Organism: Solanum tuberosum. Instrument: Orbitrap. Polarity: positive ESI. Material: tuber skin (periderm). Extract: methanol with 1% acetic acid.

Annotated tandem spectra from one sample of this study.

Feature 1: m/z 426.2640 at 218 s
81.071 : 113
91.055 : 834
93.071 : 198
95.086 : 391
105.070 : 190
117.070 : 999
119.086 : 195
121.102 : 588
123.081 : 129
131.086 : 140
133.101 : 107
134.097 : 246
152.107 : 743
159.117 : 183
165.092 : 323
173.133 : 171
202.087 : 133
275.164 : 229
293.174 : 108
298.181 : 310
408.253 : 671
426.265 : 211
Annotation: Ion formula C26H36NO4+; adduct and structure open. Confidence 0.99.
Peaks: 81.071 C6H9+; 91.055 C7H7+; 93.071 C7H9+; 95.086 C7H11+; 105.070 C8H9+; 117.070 C9H9+; 119.086 C9H11+; 121.102 C9H13+; 123.081 C8H11O+; 131.086 C10H11+; 133.101 C10H13+; 134.097 C9H12N+; 152.107 C9H14NO+; 159.117 C12H15+; 165.092 C10H13O2+; 173.133 C13H17+; 202.087 C12H12NO2+; 275.164 C17H23O3+; 293.174 C17H25O4+; 298.181 C19H24NO2+; 408.253 C26H34NO3+; 426.265 precursor

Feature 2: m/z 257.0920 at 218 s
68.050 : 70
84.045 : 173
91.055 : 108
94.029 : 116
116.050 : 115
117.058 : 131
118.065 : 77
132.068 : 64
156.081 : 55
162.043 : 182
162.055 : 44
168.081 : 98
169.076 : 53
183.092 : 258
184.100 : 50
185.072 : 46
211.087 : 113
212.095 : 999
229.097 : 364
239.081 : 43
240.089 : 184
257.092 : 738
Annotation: Ion formula C14H13N2O3+; adduct and structure open. Confidence 1.00.
Peaks: 68.050 C4H6N+; 84.045 C4H6NO+; 91.055 C7H7+; 94.029 C5H4NO+; 116.050 C8H6N+; 117.058 C8H7N+•; 118.065 C8H8N+; 156.081 C11H10N+; 162.043 C8H6N2O2+•; 162.055 C9H8NO2+; 168.081 C12H10N+; 169.076 C11H9N2+; 183.092 C12H11N2+; 185.072 C11H9N2O+; 211.087 C13H11N2O+; 212.095 C13H12N2O+•; 229.097 C13H13N2O2+; 239.081 C14H11N2O2+; 240.089 C14H12N2O2+•; 257.092 precursor

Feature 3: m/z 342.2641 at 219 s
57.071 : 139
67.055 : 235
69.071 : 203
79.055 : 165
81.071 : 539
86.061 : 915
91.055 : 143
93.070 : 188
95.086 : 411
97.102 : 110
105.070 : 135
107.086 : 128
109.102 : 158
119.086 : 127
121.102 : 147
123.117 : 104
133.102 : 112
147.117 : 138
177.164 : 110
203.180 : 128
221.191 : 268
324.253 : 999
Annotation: Best ion formula, uncertain: C19H36NO4+. Confidence 0.80.
Peaks: 57.071 C4H9+; 67.055 C5H7+; 69.071 C5H9+; 79.055 C6H7+; 81.071 C6H9+; 86.061 C4H8NO+; 91.055 C7H7+; 93.070 C7H9+; 95.086 C7H11+; 97.102 C7H13+; 105.070 C8H9+; 107.086 C8H11+; 109.102 C8H13+; 119.086 C9H11+; 121.102 C9H13+; 123.117 C9H15+; 133.102 C10H13+; 147.117 C11H15+; 177.164 C13H21+; 221.191 C15H25O+; 324.253 C19H34NO3+

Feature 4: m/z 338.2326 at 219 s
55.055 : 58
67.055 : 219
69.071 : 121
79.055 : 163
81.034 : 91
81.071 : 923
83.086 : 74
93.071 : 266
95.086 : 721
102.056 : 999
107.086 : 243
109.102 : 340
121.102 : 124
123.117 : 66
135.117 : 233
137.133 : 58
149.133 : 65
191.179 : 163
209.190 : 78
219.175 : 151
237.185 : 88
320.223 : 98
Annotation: C19H32NO4+; most likely C19H31NO4 as [M+H]+. No structure assigned. Confidence 0.87.
Peaks: 55.055 C4H7+; 67.055 C5H7+; 69.071 C5H9+; 79.055 C6H7+; 81.034 C5H5O+; 81.071 C6H9+; 83.086 C6H11+; 93.071 C7H9+; 95.086 C7H11+; 102.056 C4H8NO2+; 107.086 C8H11+; 109.102 C8H13+; 121.102 C9H13+; 123.117 C9H15+; 135.117 C10H15+; 137.133 C10H17+; 149.133 C11H17+; 191.179 C14H23+; 209.190 C14H25O+; 219.175 C15H23O+; 237.185 C15H25O2+; 320.223 C19H30NO3+
Possible structures for C19H31NO4 [M+H]+ (probability): CC(C)=CCCC(C)=CCCC(C)=CC(=O)NC(C(=O)O)C(C)O (in silico), p=0.15; CC(=CC(=O)NC(C(=O)O)C(C)O)CCC1=C(C)CCCC1(C)C (in silico), p=0.03; something else, p=0.82

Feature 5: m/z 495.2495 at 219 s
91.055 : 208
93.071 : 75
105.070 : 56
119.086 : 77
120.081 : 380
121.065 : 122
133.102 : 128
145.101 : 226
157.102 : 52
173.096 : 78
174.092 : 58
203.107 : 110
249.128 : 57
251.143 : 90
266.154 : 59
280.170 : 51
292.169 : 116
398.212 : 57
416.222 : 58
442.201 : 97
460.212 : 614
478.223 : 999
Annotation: C28H35N2O6+; most likely C28H31NO6 as [M+NH4]+. No structure assigned. Confidence 0.98.
Peaks: 91.055 C7H7+; 93.071 C7H9+; 105.070 C8H9+; 119.086 C9H11+; 120.081 C8H10N+; 121.065 C8H9O+; 133.102 C10H13+; 145.101 C11H13+; 157.102 C12H13+; 173.096 C12H13O+; 174.092 C11H12NO+; 203.107 C13H15O2+; 249.128 C18H17O+; 251.143 C18H19O+; 266.154 C18H20NO+; 280.170 C19H22NO+; 292.169 C20H22NO+; 398.212 C27H28NO2+; 416.222 C27H30NO3+; 442.201 C28H28NO4+; 460.212 C28H30NO5+; 478.223 C28H32NO6+

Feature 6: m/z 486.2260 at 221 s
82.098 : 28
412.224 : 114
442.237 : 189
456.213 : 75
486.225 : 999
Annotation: Ion formula C28H33NNaO5+; adduct and structure open. Another ion of the same compound would help confirm this. Confidence 0.96.
Peaks: 412.224 C26H31NNaO2+; 442.237 C27H33NNaO3+; 456.213 C27H31NNaO4+; 486.225 precursor

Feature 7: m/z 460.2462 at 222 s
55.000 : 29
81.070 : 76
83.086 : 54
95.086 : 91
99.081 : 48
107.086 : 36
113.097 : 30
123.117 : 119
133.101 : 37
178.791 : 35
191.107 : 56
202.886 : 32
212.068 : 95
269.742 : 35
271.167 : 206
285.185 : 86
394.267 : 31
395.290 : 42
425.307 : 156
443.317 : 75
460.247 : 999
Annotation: Ion formula C27H35NNaO4+; adduct and structure open. Another ion of the same compound would help confirm this. Confidence 0.91.
Peaks: 81.070 C6H9+; 83.086 C6H11+; 95.086 C7H11+; 99.081 C6H11O+; 107.086 C8H11+; 113.097 C7H13O+; 123.117 C9H15+; 133.101 C10H13+; 191.107 C12H15O2+; 212.068 C11H11NNaO2+; 271.167 C16H24NaO2+; 460.247 precursor

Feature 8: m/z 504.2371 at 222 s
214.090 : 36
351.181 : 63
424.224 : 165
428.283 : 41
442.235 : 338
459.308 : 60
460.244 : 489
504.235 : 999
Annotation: C28H35NNaO6+; most likely C28H35NO6 as [M+Na]+. No structure assigned. Confidence 0.98.
Peaks: 424.224 C27H31NNaO2+; 442.235 C27H33NNaO3+; 460.244 C27H35NNaO4+; 504.235 precursor

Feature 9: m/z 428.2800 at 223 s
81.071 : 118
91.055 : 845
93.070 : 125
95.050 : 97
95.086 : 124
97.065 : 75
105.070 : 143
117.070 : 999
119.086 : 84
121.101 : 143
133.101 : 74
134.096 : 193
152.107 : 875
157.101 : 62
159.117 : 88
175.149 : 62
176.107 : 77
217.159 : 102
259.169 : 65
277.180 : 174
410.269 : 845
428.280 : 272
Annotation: Ion formula C26H38NO4+; adduct and structure open. Confidence 0.99.
Peaks: 81.071 C6H9+; 91.055 C7H7+; 93.070 C7H9+; 95.050 C6H7O+; 95.086 C7H11+; 97.065 C6H9O+; 105.070 C8H9+; 117.070 C9H9+; 119.086 C9H11+; 121.101 C9H13+; 133.101 C10H13+; 134.096 C9H12N+; 152.107 C9H14NO+; 157.101 C12H13+; 159.117 C12H15+; 175.149 C13H19+; 176.107 C11H14NO+; 217.159 C15H21O+; 259.169 C17H23O2+; 277.180 C17H25O3+; 410.269 C26H36NO3+; 428.280 precursor

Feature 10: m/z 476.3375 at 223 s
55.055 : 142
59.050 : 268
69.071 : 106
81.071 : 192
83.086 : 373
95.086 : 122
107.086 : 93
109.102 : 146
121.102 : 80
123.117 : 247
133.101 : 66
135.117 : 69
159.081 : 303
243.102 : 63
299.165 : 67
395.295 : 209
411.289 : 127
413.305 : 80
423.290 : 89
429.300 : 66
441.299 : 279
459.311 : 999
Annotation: C28H46NO5+; most likely C28H42O5 as [M+NH4]+. No structure assigned. Confidence 0.99.
Peaks: 55.055 C4H7+; 59.050 C3H7O+; 69.071 C5H9+; 81.071 C6H9+; 83.086 C6H11+; 95.086 C7H11+; 107.086 C8H11+; 109.102 C8H13+; 121.102 C9H13+; 123.117 C9H15+; 133.101 C10H13+; 135.117 C10H15+; 159.081 C11H11O+; 243.102 C15H15O3+; 395.295 C27H39O2+; 411.289 C27H39O3+; 413.305 C27H41O3+; 423.290 C28H39O3+; 429.300 C27H41O4+; 441.299 C28H41O4+; 459.311 C28H43O5+

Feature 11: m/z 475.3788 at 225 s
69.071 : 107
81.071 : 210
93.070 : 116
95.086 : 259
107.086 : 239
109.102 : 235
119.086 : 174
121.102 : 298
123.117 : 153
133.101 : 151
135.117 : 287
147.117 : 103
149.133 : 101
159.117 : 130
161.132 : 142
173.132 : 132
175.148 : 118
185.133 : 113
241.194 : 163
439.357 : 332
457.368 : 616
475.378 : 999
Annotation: Level 3: related to the [M+H-H2O]+ ion of Panaxatriol, CC1(C)CCCC(C)(C2CCC3(C)C2C(O)CC2C4(C)CCC(O)C(C)(C)C4C(O)CC23C)O1, with +O (+15.9949 Da). That gives C30H51O4+. Likely change: an extra oxygen (hydroxylated or oxidized form). The link is tentative.
Peaks: 69.071 C5H9+; 81.071 C6H9+; 93.070 C7H9+; 95.086 C7H11+; 107.086 C8H11+; 109.102 C8H13+; 119.086 C9H11+; 121.102 C9H13+; 123.117 C9H15+; 133.101 C10H13+; 135.117 C10H15+; 147.117 C11H15+; 149.133 C11H17+; 159.117 C12H15+; 161.132 C12H17+; 173.132 C13H17+; 175.148 C13H19+; 185.133 C14H17+; 439.357 C30H47O2+; 457.368 C30H49O3+; 475.378 precursor

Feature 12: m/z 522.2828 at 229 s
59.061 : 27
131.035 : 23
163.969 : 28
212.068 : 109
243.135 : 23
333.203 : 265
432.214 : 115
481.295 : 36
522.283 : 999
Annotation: C29H41NNaO6+; most likely C29H41NO6 as [M+Na]+. No structure assigned. Confidence 0.98.
Peaks: 131.035 C5H7O4+; 212.068 C11H11NNaO2+; 243.135 C14H20NaO2+; 333.203 C18H30NaO4+; 432.214 C25H31NNaO4+; 522.283 precursor

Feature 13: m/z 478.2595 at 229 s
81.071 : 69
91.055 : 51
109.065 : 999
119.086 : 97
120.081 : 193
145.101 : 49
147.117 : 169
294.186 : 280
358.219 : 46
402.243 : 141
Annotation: Ion formula C29H36NO5+; adduct and structure open. Confidence 0.97.
Peaks: 81.071 C6H9+; 91.055 C7H7+; 109.065 C7H9O+; 119.086 C9H11+; 120.081 C8H10N+; 145.101 C11H13+; 147.117 C11H15+; 294.186 C20H24NO+; 358.219 C25H28NO+; 402.243 C27H32NO2+
Possible structures for C29H35NO5 [M+H]+ (probability): Cytochalasin A, C=C1C(C)C2C(Cc3ccccc3)NC(=O)C23OC(=O)C=CC(=O)CCCC(C)CC=CC3C1O, p=0.09; COC(=O)OC12C(=O)NC(Cc3ccccc3)C1C(C)C(C)=CC2C=CCC(C)c1ccc(C)o1 (in silico), p=0.03; something else, p=0.88

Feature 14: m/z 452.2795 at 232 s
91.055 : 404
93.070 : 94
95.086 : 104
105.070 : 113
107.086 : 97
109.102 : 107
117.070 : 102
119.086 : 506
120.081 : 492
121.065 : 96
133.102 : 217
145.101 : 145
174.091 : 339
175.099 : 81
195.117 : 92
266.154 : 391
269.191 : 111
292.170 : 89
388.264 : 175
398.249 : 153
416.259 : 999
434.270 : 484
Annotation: C28H38NO4+; most likely C28H37NO4 as [M+H]+. No structure assigned. Confidence 0.94.
Peaks: 91.055 C7H7+; 93.070 C7H9+; 95.086 C7H11+; 105.070 C8H9+; 107.086 C8H11+; 109.102 C8H13+; 117.070 C9H9+; 119.086 C9H11+; 120.081 C8H10N+; 121.065 C8H9O+; 133.102 C10H13+; 145.101 C11H13+; 174.091 C11H12NO+; 195.117 C15H15+; 266.154 C18H20NO+; 269.191 C19H25O+; 292.170 C20H22NO+; 388.264 C27H34NO+; 398.249 C28H32NO+; 416.259 C28H34NO2+; 434.270 C28H36NO3+

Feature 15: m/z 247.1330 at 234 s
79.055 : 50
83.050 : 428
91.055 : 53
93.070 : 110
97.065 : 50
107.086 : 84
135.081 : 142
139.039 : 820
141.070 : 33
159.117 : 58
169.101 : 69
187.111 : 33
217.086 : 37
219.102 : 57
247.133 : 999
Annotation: Ion formula C15H19O3+; adduct and structure open. Confidence 1.00.
Peaks: 79.055 C6H7+; 83.050 C5H7O+; 91.055 C7H7+; 93.070 C7H9+; 97.065 C6H9O+; 107.086 C8H11+; 135.081 C9H11O+; 139.039 C7H7O3+; 141.070 C11H9+; 159.117 C12H15+; 169.101 C13H13+; 187.111 C13H15O+; 217.086 C13H13O3+; 219.102 C13H15O3+; 247.133 precursor

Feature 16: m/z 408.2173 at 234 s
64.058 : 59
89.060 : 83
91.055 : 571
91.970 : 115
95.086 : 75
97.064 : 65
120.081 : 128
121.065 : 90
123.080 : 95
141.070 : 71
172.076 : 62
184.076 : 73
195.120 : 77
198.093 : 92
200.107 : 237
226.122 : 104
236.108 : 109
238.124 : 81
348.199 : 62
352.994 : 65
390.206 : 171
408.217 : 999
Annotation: Ion formula C25H30NO4+; adduct and structure open. Confidence 0.98.
Peaks: 91.055 C7H7+; 95.086 C7H11+; 97.064 C6H9O+; 120.081 C8H10N+; 121.065 C8H9O+; 123.080 C8H11O+; 141.070 C11H9+; 172.076 C11H10NO+; 184.076 C12H10NO+; 198.093 C13H12NO+; 200.107 C13H14NO+; 226.122 C15H16NO+; 236.108 C16H14NO+; 238.124 C16H16NO+; 348.199 C23H26NO2+; 390.206 C25H28NO3+; 408.217 precursor

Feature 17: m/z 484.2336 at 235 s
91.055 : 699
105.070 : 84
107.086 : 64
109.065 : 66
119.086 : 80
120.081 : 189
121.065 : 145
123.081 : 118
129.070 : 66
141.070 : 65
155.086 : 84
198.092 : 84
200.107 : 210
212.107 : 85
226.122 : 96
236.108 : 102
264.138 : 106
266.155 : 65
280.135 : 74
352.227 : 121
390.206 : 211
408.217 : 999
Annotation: Ion formula C27H34NO7+; adduct and structure open. Confidence 0.98.
Peaks: 91.055 C7H7+; 105.070 C8H9+; 107.086 C8H11+; 109.065 C7H9O+; 119.086 C9H11+; 120.081 C8H10N+; 121.065 C8H9O+; 123.081 C8H11O+; 129.070 C10H9+; 141.070 C11H9+; 155.086 C12H11+; 198.092 C13H12NO+; 200.107 C13H14NO+; 212.107 C14H14NO+; 226.122 C15H16NO+; 236.108 C16H14NO+; 264.138 C18H18NO+; 266.155 C18H20NO+; 280.135 C18H18NO2+; 352.227 C23H30NO2+; 390.206 C25H28NO3+; 408.217 C25H30NO4+

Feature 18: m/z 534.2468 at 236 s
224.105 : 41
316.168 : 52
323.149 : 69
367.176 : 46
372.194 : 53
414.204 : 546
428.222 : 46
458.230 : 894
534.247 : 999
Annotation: C29H37NNaO7+; most likely C29H37NO7 as [M+Na]+. No structure assigned. Confidence 0.97.
Peaks: 224.105 C13H15NNaO+; 316.168 C20H23NNaO+; 372.194 C23H27NNaO2+; 414.204 C25H29NNaO3+; 458.230 C27H33NNaO4+; 534.247 precursor

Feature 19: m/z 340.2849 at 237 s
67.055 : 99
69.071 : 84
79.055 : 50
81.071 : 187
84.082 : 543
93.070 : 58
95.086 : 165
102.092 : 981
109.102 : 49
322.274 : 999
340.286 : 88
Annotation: Ion formula C20H38NO3+; adduct and structure open. Confidence 1.00.
Peaks: 67.055 C5H7+; 69.071 C5H9+; 79.055 C6H7+; 81.071 C6H9+; 84.082 C5H10N+; 93.070 C7H9+; 95.086 C7H11+; 102.092 C5H12NO+; 109.102 C8H13+; 322.274 C20H36NO2+; 340.286 precursor

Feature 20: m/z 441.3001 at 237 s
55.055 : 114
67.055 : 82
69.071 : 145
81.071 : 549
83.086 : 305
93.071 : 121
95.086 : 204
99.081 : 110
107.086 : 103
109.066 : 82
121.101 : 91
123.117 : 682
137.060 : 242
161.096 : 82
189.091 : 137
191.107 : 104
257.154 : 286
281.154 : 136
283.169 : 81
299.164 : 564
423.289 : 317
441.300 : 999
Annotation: Ion formula C28H41O4+; adduct and structure open. Confidence 0.99.
Peaks: 55.055 C4H7+; 67.055 C5H7+; 69.071 C5H9+; 81.071 C6H9+; 83.086 C6H11+; 93.071 C7H9+; 95.086 C7H11+; 99.081 C6H11O+; 107.086 C8H11+; 109.066 C7H9O+; 121.101 C9H13+; 123.117 C9H15+; 137.060 C8H9O2+; 161.096 C11H13O+; 189.091 C12H13O2+; 191.107 C12H15O2+; 257.154 C17H21O2+; 281.154 C19H21O2+; 283.169 C19H23O2+; 299.164 C19H23O3+; 423.289 C28H39O3+; 441.300 precursor

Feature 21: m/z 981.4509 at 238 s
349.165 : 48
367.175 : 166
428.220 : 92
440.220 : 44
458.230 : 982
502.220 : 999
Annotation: Ion formula C56H66N2NaO12+; adduct and structure open. Confidence 0.97.
Peaks: 440.220 C27H31NNaO3+; 458.230 C27H33NNaO4+

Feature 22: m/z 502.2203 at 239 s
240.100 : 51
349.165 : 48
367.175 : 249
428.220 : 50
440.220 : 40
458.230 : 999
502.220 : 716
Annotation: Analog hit: Cytochalasine | CC1CC=CC2C3OC3(C)C(C)C3C(Cc4ccccc4)N=C(O)C23OC(=O)OC=CC(C)(O)C1=O | [M+Na]+ | delta -15.9949 | -O. Ion C28H33NNaO6+, neutral C28H33NO6. Likely change: one oxygen fewer (a deoxy form). Possibly an in-source product of 21.
Peaks: 240.100 C13H15NNaO2+; 367.175 C20H26NNaO4+•; 428.220 C26H31NNaO3+; 440.220 C27H31NNaO3+; 458.230 C27H33NNaO4+; 502.220 precursor

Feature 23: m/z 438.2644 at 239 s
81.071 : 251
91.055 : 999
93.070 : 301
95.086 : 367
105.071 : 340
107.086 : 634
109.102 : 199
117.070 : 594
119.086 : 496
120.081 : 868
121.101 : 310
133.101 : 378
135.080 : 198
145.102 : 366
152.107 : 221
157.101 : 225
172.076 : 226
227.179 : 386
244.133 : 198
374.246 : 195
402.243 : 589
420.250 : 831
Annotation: Ion formula C27H36NO4+; adduct and structure open. Confidence 0.95.
Peaks: 81.071 C6H9+; 91.055 C7H7+; 93.070 C7H9+; 95.086 C7H11+; 105.071 C8H9+; 107.086 C8H11+; 109.102 C8H13+; 117.070 C9H9+; 119.086 C9H11+; 120.081 C8H10N+; 121.101 C9H13+; 133.101 C10H13+; 135.080 C9H11O+; 145.102 C11H13+; 152.107 C9H14NO+; 157.101 C12H13+; 172.076 C11H10NO+; 227.179 C17H23+; 244.133 C15H18NO2+; 402.243 C27H32NO2+

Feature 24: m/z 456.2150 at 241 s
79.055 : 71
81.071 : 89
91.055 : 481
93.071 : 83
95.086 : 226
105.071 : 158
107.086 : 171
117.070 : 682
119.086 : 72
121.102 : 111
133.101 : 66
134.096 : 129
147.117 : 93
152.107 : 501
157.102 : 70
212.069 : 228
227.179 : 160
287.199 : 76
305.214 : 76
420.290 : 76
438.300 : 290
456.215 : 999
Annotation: Ion formula C27H31NNaO4+; adduct and structure open. Another ion of the same compound would help confirm this. Confidence 0.98.
Peaks: 79.055 C6H7+; 81.071 C6H9+; 91.055 C7H7+; 93.071 C7H9+; 95.086 C7H11+; 105.071 C8H9+; 107.086 C8H11+; 117.070 C9H9+; 119.086 C9H11+; 121.102 C9H13+; 133.101 C10H13+; 134.096 C9H12N+; 147.117 C11H15+; 152.107 C9H14NO+; 157.102 C12H13+; 212.069 C11H11NNaO2+; 456.215 precursor

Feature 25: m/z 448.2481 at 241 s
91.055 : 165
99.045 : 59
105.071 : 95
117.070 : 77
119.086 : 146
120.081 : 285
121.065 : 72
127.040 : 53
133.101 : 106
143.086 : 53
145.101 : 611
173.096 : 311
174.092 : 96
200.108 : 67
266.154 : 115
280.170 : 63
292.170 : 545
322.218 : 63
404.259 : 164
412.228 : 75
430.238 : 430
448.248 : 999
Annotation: Ion formula C28H34NO4+; adduct and structure open. Confidence 1.00.
Peaks: 91.055 C7H7+; 99.045 C5H7O2+; 105.071 C8H9+; 117.070 C9H9+; 119.086 C9H11+; 120.081 C8H10N+; 121.065 C8H9O+; 127.040 C6H7O3+; 133.101 C10H13+; 143.086 C11H11+; 145.101 C11H13+; 173.096 C12H13O+; 174.092 C11H12NO+; 200.108 C13H14NO+; 266.154 C18H20NO+; 280.170 C19H22NO+; 292.170 C20H22NO+; 322.218 C22H28NO+; 404.259 C27H34NO2+; 412.228 C28H30NO2+; 430.238 C28H32NO3+; 448.248 precursor
Possible structures for C28H33NO4 [M+H]+ (probability): arthriniumnin A, CC1=CCC(=O)OC23C(=O)NC(Cc4ccccc4)C2C(C)C(C)=CC3C=CCC(C)C1=O, p=0.30; something else, p=0.70
